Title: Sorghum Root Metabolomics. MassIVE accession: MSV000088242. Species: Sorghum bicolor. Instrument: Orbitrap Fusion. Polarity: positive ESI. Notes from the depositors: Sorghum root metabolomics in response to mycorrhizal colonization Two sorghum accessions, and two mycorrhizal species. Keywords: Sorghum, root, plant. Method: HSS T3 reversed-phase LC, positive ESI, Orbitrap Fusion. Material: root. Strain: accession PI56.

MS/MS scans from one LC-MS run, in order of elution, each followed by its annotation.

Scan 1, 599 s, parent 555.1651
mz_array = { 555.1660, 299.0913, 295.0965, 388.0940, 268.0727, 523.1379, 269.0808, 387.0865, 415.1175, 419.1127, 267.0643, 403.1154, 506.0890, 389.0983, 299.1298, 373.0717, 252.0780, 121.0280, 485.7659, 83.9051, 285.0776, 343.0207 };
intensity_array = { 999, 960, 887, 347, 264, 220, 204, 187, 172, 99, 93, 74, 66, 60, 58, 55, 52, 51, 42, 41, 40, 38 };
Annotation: Unknown.

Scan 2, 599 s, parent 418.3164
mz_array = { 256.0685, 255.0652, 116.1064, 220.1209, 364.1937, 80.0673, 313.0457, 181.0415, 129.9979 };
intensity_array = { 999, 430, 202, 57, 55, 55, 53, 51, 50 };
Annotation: Unknown.

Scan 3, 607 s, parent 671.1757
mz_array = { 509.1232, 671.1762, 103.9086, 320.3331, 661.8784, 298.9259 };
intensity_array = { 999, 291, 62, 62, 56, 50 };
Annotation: Unassigned.

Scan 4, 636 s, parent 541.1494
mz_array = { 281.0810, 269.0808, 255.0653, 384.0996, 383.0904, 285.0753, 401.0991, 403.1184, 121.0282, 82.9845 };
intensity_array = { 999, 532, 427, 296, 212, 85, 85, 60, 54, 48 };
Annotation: Unassigned.

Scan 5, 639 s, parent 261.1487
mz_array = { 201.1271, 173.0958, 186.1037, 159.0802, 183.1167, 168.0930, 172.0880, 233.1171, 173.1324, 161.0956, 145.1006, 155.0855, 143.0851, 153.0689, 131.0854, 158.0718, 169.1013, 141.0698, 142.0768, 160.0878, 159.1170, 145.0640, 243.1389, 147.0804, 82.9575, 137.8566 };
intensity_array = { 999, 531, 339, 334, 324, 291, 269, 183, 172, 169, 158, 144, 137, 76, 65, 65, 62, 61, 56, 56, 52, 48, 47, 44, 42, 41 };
label = ["C14H17O+ loss of C2H4O2", "C12H13O+ loss of C4H8O2", "C13H14O+•", "C11H11O+", "C14H15+ loss of C2H6O3", "", "C12H12O+•", "", "C13H17+ loss of C3H4O3", "C11H13O+", "C11H13+", "C12H11+", "C11H11+", "", "C10H11+", "", "C13H13+ loss of C3H8O3", "C11H9+", "", "", "C12H15+", "C10H9O+", "", "C10H11O+", "", ""]
Annotation: Level 3: related to the [M+H-H2O]+ ion of 3-(2,2-dimethyl(2H-3,4,5,6-tetrahydropyran-4-yl))-3-(4-methylphenyl)propanoic acid, Cc1ccc(C(CC(=O)O)C2CCOC(C)(C)C2)cc1, with +O -CH2 (+1.9793 Da). That gives C16H21O3+. The formula is firmer than the structure.
